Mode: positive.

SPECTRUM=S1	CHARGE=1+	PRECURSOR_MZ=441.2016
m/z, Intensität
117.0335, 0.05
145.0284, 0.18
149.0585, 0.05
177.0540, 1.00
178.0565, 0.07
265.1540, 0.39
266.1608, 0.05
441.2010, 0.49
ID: Level 2: Diferuloyl putrescine | C24H28N2O6 | [M+H]+ | COc1cc(C=CC(=O)NCCCCNC(=O)C=Cc2ccc(O)c(OC)c2)ccc1O. RT 3.4 min.
Peaks:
441.2010 = C24H29N2O6+ precursor
265.1540 = C14H21N2O3+ (piece *NCCCCNC(=O)C=Cc1ccc(O)c(OC)c1)
177.0540 = C10H9O3+ feruloyl acylium
149.0585 = C9H9O2+ (piece *C=Cc1ccc(O)c(OC)c1)
145.0284 = C9H5O2+
117.0335 = C8H5O+

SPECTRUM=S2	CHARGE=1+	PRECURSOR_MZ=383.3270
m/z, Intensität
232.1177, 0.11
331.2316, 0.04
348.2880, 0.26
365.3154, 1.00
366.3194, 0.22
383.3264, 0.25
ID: C22H43N2O3+; most likely C22H42N2O3 as [M+H]+. No structure assigned. Estimated probability 0.91. RT 4.9 min.
Peaks:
383.3264 = C22H43N2O3+ precursor
365.3154 = C22H41N2O2+ (H2O lost)
348.2880 = C22H38NO2+ (H2O + NH3 lost)

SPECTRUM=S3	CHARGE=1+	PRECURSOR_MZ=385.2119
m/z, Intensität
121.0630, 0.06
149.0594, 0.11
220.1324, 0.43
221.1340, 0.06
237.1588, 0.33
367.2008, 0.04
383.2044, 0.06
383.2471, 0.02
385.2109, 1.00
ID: Ion formula C22H29N2O4+; adduct and structure open. Estimated probability 0.99. RT 3.2 min.
Peaks:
385.2109 = C22H29N2O4+ precursor
367.2008 = C22H27N2O3+ (H2O lost)
237.1588 = C13H21N2O2+ (C9H8O2 lost)
220.1324 = C13H18NO2+ (C9H11NO2 lost)
149.0594 = C9H9O2+

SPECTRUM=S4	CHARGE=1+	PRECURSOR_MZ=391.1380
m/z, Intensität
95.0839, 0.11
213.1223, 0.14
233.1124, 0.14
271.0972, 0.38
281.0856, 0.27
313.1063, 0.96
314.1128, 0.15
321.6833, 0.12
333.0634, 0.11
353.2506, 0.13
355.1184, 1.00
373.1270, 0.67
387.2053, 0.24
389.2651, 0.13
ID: Ion formula C20H23O8+; adduct and structure open. Estimated probability 0.97. RT 3.3 min.
Peaks:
373.1270 = C20H21O7+ (H2O lost)
355.1184 = C20H19O6+ (2 H2O lost)
314.1128 = C18H18O5+•
313.1063 = C18H17O5+ (C2H6O3 lost)
271.0972 = C16H15O4+ (C4H8O4 lost)

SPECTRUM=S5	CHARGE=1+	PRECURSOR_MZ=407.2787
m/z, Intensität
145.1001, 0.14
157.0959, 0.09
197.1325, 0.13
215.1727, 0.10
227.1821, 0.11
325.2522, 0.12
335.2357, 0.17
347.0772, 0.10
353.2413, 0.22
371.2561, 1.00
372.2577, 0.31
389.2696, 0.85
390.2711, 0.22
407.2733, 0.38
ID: Ion formula C24H39O5+; adduct and structure open. Estimated probability 1.00. RT 4.4 min.
Peaks:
407.2733 = C24H39O5+ precursor
389.2696 = C24H37O4+ (H2O lost)
371.2561 = C24H35O3+ (2 H2O lost)
335.2357 = C24H31O+ (H8O4 lost)
325.2522 = C23H33O+ (CH6O4 lost)
197.1325 = C15H17+
145.1001 = C11H13+

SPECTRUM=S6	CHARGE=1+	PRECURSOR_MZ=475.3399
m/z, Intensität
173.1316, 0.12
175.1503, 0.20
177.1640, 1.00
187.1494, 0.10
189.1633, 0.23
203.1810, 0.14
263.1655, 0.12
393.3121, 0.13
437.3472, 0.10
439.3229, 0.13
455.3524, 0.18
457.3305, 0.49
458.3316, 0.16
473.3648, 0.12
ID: Ion formula C29H47O5+; adduct and structure open. Estimated probability 0.95. RT 4.9 min.
Peaks:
457.3305 = C29H45O4+ (H2O lost)
393.3121 = C28H41O+ (CH6O4 lost)
189.1633 = C14H21+
177.1640 = C13H21+
173.1316 = C13H17+

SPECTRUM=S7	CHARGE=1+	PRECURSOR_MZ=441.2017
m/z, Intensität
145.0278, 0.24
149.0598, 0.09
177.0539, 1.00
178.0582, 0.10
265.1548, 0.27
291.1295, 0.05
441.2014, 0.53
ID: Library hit: Diferuloyl putrescine; C24H28N2O6; [M+H]+; COc1cc(C=CC(=O)NCCCCNC(=O)C=Cc2ccc(O)c(OC)c2)ccc1O. RT 3.6 min.
Peaks:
441.2014 = C24H29N2O6+ precursor
265.1548 = C14H21N2O3+ (piece *NCCCCNC(=O)C=Cc1ccc(O)c(OC)c1)
177.0539 = C10H9O3+ feruloyl acylium
149.0598 = C9H9O2+ (piece *C=Cc1ccc(O)c(OC)c1)
145.0278 = C9H5O2+

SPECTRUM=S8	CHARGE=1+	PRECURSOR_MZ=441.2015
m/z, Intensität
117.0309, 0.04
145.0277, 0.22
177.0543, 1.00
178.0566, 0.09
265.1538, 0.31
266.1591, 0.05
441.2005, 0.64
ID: [M+H]+ of C24H28N2O6. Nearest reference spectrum Diferuloyl putrescine, COc1cc(C=CC(=O)NCCCCNC(=O)C=Cc2ccc(O)c(OC)c2)ccc1O; the fit is partial, so an isomer is as likely. RT 3.5 min.
Peaks:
441.2005 = C24H29N2O6+ precursor
265.1538 = C14H21N2O3+ (C10H8O3 lost)
177.0543 = C10H9O3+
145.0277 = C9H5O2+

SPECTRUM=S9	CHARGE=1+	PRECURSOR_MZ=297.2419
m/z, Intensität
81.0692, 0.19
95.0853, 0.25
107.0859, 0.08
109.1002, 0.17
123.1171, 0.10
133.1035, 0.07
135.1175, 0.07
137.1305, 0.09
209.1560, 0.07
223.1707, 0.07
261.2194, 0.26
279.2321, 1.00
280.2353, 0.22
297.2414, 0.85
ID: Ion formula C18H33O3+; adduct and structure open. Estimated probability 1.00. RT 5.8 min.
Peaks:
297.2414 = C18H33O3+ precursor
279.2321 = C18H31O2+ (H2O lost)
261.2194 = C18H29O+ (2 H2O lost)
123.1171 = C9H15+ (C9H18O3 lost)
109.1002 = C8H13+ (C10H20O3 lost)
107.0859 = C8H11+ (C10H22O3 lost)
95.0853 = C7H11+
81.0692 = C6H9+

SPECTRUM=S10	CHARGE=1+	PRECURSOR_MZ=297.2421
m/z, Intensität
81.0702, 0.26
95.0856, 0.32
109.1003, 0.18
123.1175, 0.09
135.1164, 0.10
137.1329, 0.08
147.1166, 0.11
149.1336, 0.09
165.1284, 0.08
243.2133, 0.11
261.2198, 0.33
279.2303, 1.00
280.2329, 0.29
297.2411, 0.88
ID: Ion formula C18H33O3+; adduct and structure open. Estimated probability 1.00. RT 5.8 min.
Peaks:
297.2411 = C18H33O3+ precursor
279.2303 = C18H31O2+ (H2O lost)
261.2198 = C18H29O+ (2 H2O lost)
147.1166 = C11H15+ (C7H18O3 lost)
137.1329 = C10H17+ (C8H16O3 lost)
135.1164 = C10H15+ (C8H18O3 lost)
109.1003 = C8H13+ (C10H20O3 lost)
95.0856 = C7H11+
81.0702 = C6H9+

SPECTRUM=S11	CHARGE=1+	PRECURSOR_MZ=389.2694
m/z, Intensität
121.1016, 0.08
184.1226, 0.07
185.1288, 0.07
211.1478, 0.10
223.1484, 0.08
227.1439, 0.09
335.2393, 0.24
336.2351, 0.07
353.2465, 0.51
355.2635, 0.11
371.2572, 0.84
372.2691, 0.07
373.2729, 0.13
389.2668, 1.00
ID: Ion formula C24H37O4+; adduct and structure open. Likely class: Steroids and steroid derivatives. Estimated probability 0.92. RT 4.4 min.
Peaks:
389.2668 = C24H37O4+ precursor
371.2572 = C24H35O3+ (H2O lost)
353.2465 = C24H33O2+ (2 H2O lost)
211.1478 = C16H19+ (C8H18O4 lost)
121.1016 = C9H13+
Ranked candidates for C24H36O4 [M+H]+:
3,12-Diketocholanic acid, CC(CCC(=O)O)C1CCC2C3CCC4CC(=O)CCC4(C)C3CC(=O)C12C 16%
7alpha-hydroxy-3-oxochol-4-en-24-oate, CC(CCC(=O)O)C1CCC2C3C(O)CC4=CC(=O)CCC4(C)C3CCC12C 5%
3beta-Hydroxy-11-oxo-5beta-chol-8-en-24-oic Acid, CC(CCC(=O)O)C1CCC2C3=C(C(=O)CC21C)C1(C)CCC(O)CC1CC3 4%
3,7-Diketocholanic acid, CC(CCC(=O)O)C1CCC2C3C(=O)CC4CC(=O)CCC4(C)C3CCC12C 4%
other 71%

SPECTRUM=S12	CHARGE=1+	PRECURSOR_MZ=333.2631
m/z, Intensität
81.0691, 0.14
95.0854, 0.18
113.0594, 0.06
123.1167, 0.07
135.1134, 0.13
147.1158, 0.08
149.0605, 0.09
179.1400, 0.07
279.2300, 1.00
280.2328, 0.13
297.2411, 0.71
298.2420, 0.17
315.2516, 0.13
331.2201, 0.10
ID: C18H37O5+; most likely C18H36O5 as [M+H]+. No structure assigned. Likely class: Fatty Acyls. Estimated probability 0.94. RT 4.5 min.
Peaks:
315.2516 = C18H35O4+ (H2O lost)
297.2411 = C18H33O3+ (2 H2O lost)
279.2300 = C18H31O2+ (3 H2O lost)
147.1158 = C11H15+ (C7H22O5 lost)
123.1167 = C9H15+
113.0594 = C6H9O2+
95.0854 = C7H11+
81.0691 = C6H9+

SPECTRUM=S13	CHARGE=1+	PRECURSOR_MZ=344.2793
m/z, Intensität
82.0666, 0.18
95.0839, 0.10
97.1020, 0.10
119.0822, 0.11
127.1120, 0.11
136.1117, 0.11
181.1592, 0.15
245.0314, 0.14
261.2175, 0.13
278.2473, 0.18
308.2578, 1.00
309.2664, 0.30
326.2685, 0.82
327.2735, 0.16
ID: Ion formula C19H38NO4+; adduct and structure open. Estimated probability 0.98. RT 3.8 min.
Peaks:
326.2685 = C19H36NO3+ (H2O lost)
308.2578 = C19H34NO2+ (2 H2O lost)
278.2473 = C18H32NO+ (CH6O3 lost)
136.1117 = C9H14N+
127.1120 = C8H15O+

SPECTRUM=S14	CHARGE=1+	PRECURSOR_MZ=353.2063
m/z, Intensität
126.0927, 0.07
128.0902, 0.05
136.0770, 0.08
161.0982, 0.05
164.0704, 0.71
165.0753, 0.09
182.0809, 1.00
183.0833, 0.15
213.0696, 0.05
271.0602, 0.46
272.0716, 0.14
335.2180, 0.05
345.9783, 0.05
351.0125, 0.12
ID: Ion formula C18H29N2O5+; adduct and structure open. Estimated probability 0.93. RT 3.5 min.
Peaks:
182.0809 = C9H12NO3+ (C9H17NO2 lost)
164.0704 = C9H10NO2+ (C9H19NO3 lost)
Ranked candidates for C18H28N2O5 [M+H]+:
CC(C)(C)OC(=O)NC(C=CC(=O)OC1CCC1)CC1CCNC1=O 29%
other 71%

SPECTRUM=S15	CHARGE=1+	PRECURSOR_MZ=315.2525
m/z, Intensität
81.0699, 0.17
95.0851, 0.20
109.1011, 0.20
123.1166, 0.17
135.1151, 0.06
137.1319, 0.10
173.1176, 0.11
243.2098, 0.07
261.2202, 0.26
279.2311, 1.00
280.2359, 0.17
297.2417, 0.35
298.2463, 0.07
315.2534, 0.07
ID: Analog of FA 18:2;O; mass difference +18.0106, +H2O. (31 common, 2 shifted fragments) Ion formula C18H35O4+. The scaffold is a hypothesis. RT 5.8 min.
Peaks:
315.2534 = C18H35O4+ precursor
297.2417 = C18H33O3+ (H2O lost)
279.2311 = C18H31O2+ (2 H2O lost)
261.2202 = C18H29O+ (3 H2O lost)
243.2098 = C18H27+ (H8O4 lost)
137.1319 = C10H17+ (C8H18O4 lost)
123.1166 = C9H15+ (C9H20O4 lost)
109.1011 = C8H13+
95.0851 = C7H11+
81.0699 = C6H9+

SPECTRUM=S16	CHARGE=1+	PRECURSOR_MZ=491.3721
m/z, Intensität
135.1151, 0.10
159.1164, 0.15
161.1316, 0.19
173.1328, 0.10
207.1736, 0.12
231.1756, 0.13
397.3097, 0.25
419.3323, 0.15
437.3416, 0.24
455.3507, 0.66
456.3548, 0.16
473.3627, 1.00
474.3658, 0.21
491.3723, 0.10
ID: C30H51O5+; most likely C30H50O5 as [M+H]+. No structure assigned. Estimated probability 0.88. RT 5.4 min.
Peaks:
491.3723 = C30H51O5+ precursor
473.3627 = C30H49O4+ (H2O lost)
455.3507 = C30H47O3+ (2 H2O lost)
437.3416 = C30H45O2+ (3 H2O lost)
397.3097 = C27H41O2+ (C3H10O3 lost)
207.1736 = C14H23O+
173.1328 = C13H17+
161.1316 = C12H17+
159.1164 = C12H15+

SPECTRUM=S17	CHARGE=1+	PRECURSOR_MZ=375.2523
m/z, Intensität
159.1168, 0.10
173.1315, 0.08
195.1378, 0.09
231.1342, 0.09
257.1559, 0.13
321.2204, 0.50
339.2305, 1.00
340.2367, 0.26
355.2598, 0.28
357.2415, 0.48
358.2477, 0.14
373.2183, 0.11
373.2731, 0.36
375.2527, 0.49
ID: Ion formula C23H35O4+; adduct and structure open. Estimated probability 1.00. RT 4.3 min.
Peaks:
375.2527 = C23H35O4+ precursor
357.2415 = C23H33O3+ (H2O lost)
339.2305 = C23H31O2+ (2 H2O lost)
321.2204 = C23H29O+ (3 H2O lost)
195.1378 = C12H19O2+ (C11H16O2 lost)
173.1315 = C13H17+
159.1168 = C12H15+
Ranked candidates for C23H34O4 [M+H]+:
Digitoxigenin, CC12CCC(O)CC1CCC1C2CCC2(C)C(C3=CC(=O)OC3)CCC12O 5%
CC12CCC(O)CC1CCC1C2CC(O)C2(C)C(C3=CC(=O)OC3)CCC12 4%
CC12CCC(O)CC1CCC1(O)C2CCC2(C)C(C3=CC(=O)OC3)CCC21 4%
CC(CC(=O)O)C1CCC2C3C(=O)CC4CC(=O)CCC4(C)C3CCC12C 4%
Calcitroate, C=C1C(=CC=C2CCCC3(C)C2CCC3C(C)CC(=O)O)CC(O)CC1O 4%
other 79%

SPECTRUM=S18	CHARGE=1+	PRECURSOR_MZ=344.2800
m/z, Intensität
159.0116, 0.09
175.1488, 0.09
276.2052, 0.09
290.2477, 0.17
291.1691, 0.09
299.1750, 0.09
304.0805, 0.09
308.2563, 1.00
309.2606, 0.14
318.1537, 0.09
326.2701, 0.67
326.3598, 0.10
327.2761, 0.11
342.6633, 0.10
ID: Ion formula C19H38NO4+; adduct and structure open. Estimated probability 0.91. RT 3.8 min.
Peaks:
308.2563 = C19H34NO2+ (2 H2O lost)
290.2477 = C19H32NO+ (3 H2O lost)

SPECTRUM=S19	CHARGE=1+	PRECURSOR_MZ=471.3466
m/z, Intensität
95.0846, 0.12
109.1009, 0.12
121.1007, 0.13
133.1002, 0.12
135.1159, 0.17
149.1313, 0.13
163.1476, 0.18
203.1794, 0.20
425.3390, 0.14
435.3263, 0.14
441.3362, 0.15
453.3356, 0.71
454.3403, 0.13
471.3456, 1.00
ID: C30H47O4+; most likely C30H46O4 as [M+H]+. No structure assigned. Estimated probability 0.85. RT 5.8 min.
Peaks:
471.3456 = C30H47O4+ precursor
453.3356 = C30H45O3+ (H2O lost)
441.3362 = C29H45O3+ (CH2O lost)
435.3263 = C30H43O2+ (2 H2O lost)
425.3390 = C29H45O2+ (CH2O2 lost)
203.1794 = C15H23+
163.1476 = C12H19+
149.1313 = C11H17+
135.1159 = C10H15+
133.1002 = C10H13+
121.1007 = C9H13+
109.1009 = C8H13+
95.0846 = C7H11+
Ranked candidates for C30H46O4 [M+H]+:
enoxolone, CC1(C(=O)O)CCC2(C)CCC3(C)C(=CC(=O)C4C5(C)CCC(O)C(C)(C)C5CCC43C)C2C1 16%
C=C(C)C1CCC2(C(=O)O)CCC3(C)C(CCC4C5(C)CCC(=O)C(C)(C)C5C(O)CC43C)C12 5%
other 79%

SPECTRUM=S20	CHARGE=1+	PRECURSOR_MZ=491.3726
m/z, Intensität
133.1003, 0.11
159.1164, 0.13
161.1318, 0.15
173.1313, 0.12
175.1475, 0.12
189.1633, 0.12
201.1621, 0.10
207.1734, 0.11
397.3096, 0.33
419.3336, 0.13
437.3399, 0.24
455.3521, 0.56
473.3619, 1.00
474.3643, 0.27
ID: C30H51O5+; most likely C30H50O5 as [M+H]+. No structure assigned. Estimated probability 0.89. RT 5.4 min.
Peaks:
473.3619 = C30H49O4+ (H2O lost)
455.3521 = C30H47O3+ (2 H2O lost)
437.3399 = C30H45O2+ (3 H2O lost)
397.3096 = C27H41O2+ (C3H10O3 lost)
207.1734 = C14H23O+
189.1633 = C14H21+
175.1475 = C13H19+
173.1313 = C13H17+
161.1318 = C12H17+
159.1164 = C12H15+
133.1003 = C10H13+

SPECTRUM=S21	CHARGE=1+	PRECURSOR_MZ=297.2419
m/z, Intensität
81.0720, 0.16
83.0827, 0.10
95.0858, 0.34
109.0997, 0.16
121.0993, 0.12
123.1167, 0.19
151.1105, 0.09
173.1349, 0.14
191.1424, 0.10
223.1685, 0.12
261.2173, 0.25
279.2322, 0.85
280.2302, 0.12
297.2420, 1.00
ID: Ion formula C18H33O3+; adduct and structure open. Estimated probability 1.00. RT 5.8 min.
Peaks:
297.2420 = C18H33O3+ precursor
279.2322 = C18H31O2+ (H2O lost)
223.1685 = C14H23O2+ (C4H10O lost)
151.1105 = C10H15O+ (C8H18O2 lost)
123.1167 = C9H15+ (C9H18O3 lost)
95.0858 = C7H11+

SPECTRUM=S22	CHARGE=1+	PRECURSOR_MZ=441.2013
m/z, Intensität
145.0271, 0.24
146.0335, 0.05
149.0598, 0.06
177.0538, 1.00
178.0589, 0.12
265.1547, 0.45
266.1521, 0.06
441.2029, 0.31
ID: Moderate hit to Diferuloyl putrescine, COc1cc(C=CC(=O)NCCCCNC(=O)C=Cc2ccc(O)c(OC)c2)ccc1O; C24H28N2O6 as [M+H]+. The formula is firmer than the structure. RT 3.3 min.
Peaks:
441.2029 = C24H29N2O6+ precursor
266.1521 = C18H20NO+ (C6H9NO5 lost)
265.1547 = C14H21N2O3+ (C10H8O3 lost)
177.0538 = C10H9O3+
149.0598 = C9H9O2+
145.0271 = C9H5O2+

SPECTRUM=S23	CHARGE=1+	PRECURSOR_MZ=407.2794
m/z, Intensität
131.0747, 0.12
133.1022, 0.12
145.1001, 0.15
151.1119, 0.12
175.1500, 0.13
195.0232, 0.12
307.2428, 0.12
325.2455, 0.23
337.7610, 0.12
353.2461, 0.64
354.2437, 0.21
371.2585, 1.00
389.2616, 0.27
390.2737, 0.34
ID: Ion formula C24H39O5+; adduct and structure open. Likely class: Steroids and steroid derivatives. Estimated probability 0.98. RT 4.4 min.
Peaks:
390.2737 = C24H38O4+•
371.2585 = C24H35O3+ (2 H2O lost)
353.2461 = C24H33O2+ (3 H2O lost)
307.2428 = C23H31+ (CH8O5 lost)
151.1119 = C10H15O+
145.1001 = C11H13+
Ranked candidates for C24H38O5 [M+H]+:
7-Ketodeoxycholic acid, CC(CCC(=O)O)C1CCC2C3C(=O)CC4CC(O)CCC4(C)C3CC(O)C12C 7%
3alpha,12beta-Dihydroxy-11-oxo-5beta-cholan-24-oic Acid, CC(CCC(=O)O)C1CCC2C3CCC4CC(O)CCC4(C)C3C(=O)C(O)C12C 5%
3alpha,9alpha-Dihydroxy-11-oxo-5beta-cholan-24-oic Acid, CC(CCC(=O)O)C1CCC2C3CCC4CC(O)CCC4(C)C3(O)C(=O)CC12C 5%
other 83%

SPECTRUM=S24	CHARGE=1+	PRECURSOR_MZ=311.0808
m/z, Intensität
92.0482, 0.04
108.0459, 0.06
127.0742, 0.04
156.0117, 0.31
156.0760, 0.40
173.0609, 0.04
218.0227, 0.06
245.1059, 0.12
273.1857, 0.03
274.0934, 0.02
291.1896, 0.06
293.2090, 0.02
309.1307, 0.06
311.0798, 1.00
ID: Sulfadimethoxine, COc1cc(NS(=O)(=O)c2ccc(N)cc2)nc(OC)n1 or a close isomer (C12H14N4O4S, [M+H]+). Estimated probability 0.92. RT 3.3 min.
Peaks:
311.0798 = C12H15N4O4S+ precursor
218.0227 = C6H8N3O4S+ (C6H7N lost)
156.0760 = C6H10N3O2+ (C6H5NO2S lost)
156.0117 = C6H6NO2S+ (C6H9N3O2 lost)
127.0742 = C7H11O2+ (C5H4N4O2S lost)
92.0482 = C6H6N+
Ranked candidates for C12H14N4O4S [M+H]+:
Sulfadimethoxine, COc1cc(NS(=O)(=O)c2ccc(N)cc2)nc(OC)n1 37%
sulphamoprine, COc1cc(OC)nc(NS(=O)(=O)c2ccc(N)cc2)n1 9%
Sulfadoxine, COc1ncnc(NS(=O)(=O)c2ccc(N)cc2)c1OC 5%
other 49%

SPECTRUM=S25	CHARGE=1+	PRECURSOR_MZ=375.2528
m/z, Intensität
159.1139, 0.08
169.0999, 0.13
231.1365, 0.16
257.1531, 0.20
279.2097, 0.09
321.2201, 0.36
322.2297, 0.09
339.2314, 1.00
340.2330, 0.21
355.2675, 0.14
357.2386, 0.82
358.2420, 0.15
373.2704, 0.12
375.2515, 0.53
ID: Ion formula C23H35O4+; adduct and structure open. Estimated probability 1.00. RT 4.3 min.
Peaks:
375.2515 = C23H35O4+ precursor
339.2314 = C23H31O2+ (2 H2O lost)
321.2201 = C23H29O+ (3 H2O lost)
279.2097 = C21H27+ (C2H8O4 lost)
257.1531 = C17H21O2+ (C6H14O2 lost)
231.1365 = C15H19O2+ (C8H16O2 lost)
169.0999 = C13H13+
Ranked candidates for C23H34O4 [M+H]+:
Digitoxigenin, CC12CCC(O)CC1CCC1C2CCC2(C)C(C3=CC(=O)OC3)CCC12O 5%
CC12CCC(O)CC1CCC1C2CC(O)C2(C)C(C3=CC(=O)OC3)CCC12 4%
CC12CCC(O)CC1CCC1(O)C2CCC2(C)C(C3=CC(=O)OC3)CCC21 4%
CC(CC(=O)O)C1CCC2C3C(=O)CC4CC(=O)CCC4(C)C3CCC12C 4%
Calcitroate, C=C1C(=CC=C2CCCC3(C)C2CCC3C(C)CC(=O)O)CC(O)CC1O 4%
other 79%

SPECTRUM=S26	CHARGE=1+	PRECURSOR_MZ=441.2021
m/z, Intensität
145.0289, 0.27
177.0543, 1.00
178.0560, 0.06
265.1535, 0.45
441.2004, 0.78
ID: Formula C24H28N2O6, ion [M+H]+. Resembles Diferuloyl putrescine (N(CCCCNC(=O)C=Cc1ccc(O)c(OC)c1)C(=O)C=Cc1ccc(O)c(OC)c1) but not peak for peak; possibly an isomer. RT 3.6 min.
Peaks:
441.2004 = C24H29N2O6+ precursor
265.1535 = C14H21N2O3+ (C10H8O3 lost)
177.0543 = C10H9O3+
145.0289 = C9H5O2+

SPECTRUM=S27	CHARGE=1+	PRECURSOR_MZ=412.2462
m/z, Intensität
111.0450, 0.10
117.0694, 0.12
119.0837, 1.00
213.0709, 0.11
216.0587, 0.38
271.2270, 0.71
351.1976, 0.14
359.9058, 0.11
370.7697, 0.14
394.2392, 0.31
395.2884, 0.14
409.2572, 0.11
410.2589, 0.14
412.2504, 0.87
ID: Level 3: LPE 13:0 | C18H38NO7P | [M+H]+. RT 5.8 min.
Peaks:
271.2270 = C16H31O3+ (C2H8NO4P lost)
117.0694 = C9H9+

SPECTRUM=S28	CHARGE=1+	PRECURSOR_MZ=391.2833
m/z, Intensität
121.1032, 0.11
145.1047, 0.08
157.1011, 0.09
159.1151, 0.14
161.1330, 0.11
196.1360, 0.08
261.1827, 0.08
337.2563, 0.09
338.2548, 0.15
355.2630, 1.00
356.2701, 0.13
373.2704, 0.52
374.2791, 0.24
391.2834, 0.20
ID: Ion formula C24H39O4+; adduct and structure open. Likely class: Steroids and steroid derivatives. Estimated probability 1.00. RT 4.7 min.
Peaks:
391.2834 = C24H39O4+ precursor
374.2791 = C24H38O3+•
356.2701 = C24H36O2+•
355.2630 = C24H35O2+ (2 H2O lost)
161.1330 = C12H17+
157.1011 = C12H13+

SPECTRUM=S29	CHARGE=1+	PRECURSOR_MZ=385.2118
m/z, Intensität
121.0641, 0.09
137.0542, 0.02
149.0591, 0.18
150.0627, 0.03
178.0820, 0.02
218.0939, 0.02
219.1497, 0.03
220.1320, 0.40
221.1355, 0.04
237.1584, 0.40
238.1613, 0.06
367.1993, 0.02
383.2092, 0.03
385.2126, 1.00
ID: Ion formula C22H29N2O4+; adduct and structure open. Estimated probability 0.99. RT 3.2 min.
Peaks:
385.2126 = C22H29N2O4+ precursor
367.1993 = C22H27N2O3+ (H2O lost)
237.1584 = C13H21N2O2+ (C9H8O2 lost)
220.1320 = C13H18NO2+ (C9H11NO2 lost)
219.1497 = C13H19N2O+ (C9H10O3 lost)
149.0591 = C9H9O2+
121.0641 = C8H9O+

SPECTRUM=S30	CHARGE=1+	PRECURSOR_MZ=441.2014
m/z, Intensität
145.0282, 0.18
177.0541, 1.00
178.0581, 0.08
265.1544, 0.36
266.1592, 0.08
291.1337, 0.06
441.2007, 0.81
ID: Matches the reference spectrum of Diferuloyl putrescine. Formula C24H28N2O6, ion [M+H]+, structure COc1cc(C=CC(=O)NCCCCNC(=O)C=Cc2ccc(O)c(OC)c2)ccc1O. Regioisomers cannot be ruled out by MS2. RT 3.6 min.
Peaks:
441.2007 = C24H29N2O6+ precursor
291.1337 = C15H19N2O4+ (piece *C(=O)NCCCCNC(=O)C=Cc1ccc(O)c(OC)c1)
265.1544 = C14H21N2O3+ (piece *NCCCCNC(=O)C=Cc1ccc(O)c(OC)c1)
177.0541 = C10H9O3+ feruloyl acylium
145.0282 = C9H5O2+

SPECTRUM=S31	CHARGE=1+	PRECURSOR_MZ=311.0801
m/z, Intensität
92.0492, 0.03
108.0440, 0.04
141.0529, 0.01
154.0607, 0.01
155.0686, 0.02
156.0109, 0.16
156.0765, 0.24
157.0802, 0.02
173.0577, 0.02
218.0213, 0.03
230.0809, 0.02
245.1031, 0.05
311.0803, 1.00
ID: Ion formula C12H15N4O4S+; adduct and structure open. Estimated probability 1.00. RT 3.3 min.
Peaks:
311.0803 = C12H15N4O4S+ precursor
245.1031 = C12H13N4O2+ (H2O2S lost)
156.0765 = C6H10N3O2+ (C6H5NO2S lost)
156.0109 = C6H6NO2S+ (C6H9N3O2 lost)
154.0607 = C6H8N3O2+ (C6H7NO2S lost)
108.0440 = C6H6NO+
92.0492 = C6H6N+

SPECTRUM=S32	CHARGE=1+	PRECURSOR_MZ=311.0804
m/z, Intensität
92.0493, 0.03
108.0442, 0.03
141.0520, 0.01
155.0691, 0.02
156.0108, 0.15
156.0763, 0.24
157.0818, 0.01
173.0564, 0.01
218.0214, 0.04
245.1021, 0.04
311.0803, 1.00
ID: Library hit: Sulfadimethoxine; C12H14N4O4S; [M+H]+; COc1cc(NS(=O)(=O)c2ccc(N)cc2)nc(OC)n1. The isomer Sulfadoxine (COc1ncnc(NS(=O)(=O)c2ccc(N)cc2)c1OC) fits about as well. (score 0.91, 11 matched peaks). RT 3.3 min.
Peaks:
311.0803 = C12H15N4O4S+ precursor
245.1021 = C12H13N4O2+ (H2O2S lost)
218.0214 = C6H8N3O4S+ (C6H7N lost)
156.0763 = C6H10N3O2+ (C6H5NO2S lost)
156.0108 = C6H6NO2S+ (C6H9N3O2 lost)
155.0691 = C8H11O3+ (C4H4N4OS lost)
108.0442 = C6H6NO+
92.0493 = C6H6N+

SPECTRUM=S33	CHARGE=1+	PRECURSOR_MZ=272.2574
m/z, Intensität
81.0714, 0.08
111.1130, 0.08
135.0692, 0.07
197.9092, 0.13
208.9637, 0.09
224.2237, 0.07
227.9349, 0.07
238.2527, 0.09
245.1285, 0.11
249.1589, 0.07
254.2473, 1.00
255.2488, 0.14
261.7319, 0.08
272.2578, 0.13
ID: Ion formula C16H34NO2+; adduct and structure open. Estimated probability 0.99. RT 5.7 min.
Peaks:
272.2578 = C16H34NO2+ precursor
254.2473 = C16H32NO+ (H2O lost)
Ranked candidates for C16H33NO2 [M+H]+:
3-dehydrohexadecasphinganine, CCCCCCCCCCCCCC(=O)C(N)CO 12%
other 88%

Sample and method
Organism: Mus musculus
Mass spectrometer: Bruker impact HD (Q-TOF)
Material: feces
Time: embryonic day 17.5
Project: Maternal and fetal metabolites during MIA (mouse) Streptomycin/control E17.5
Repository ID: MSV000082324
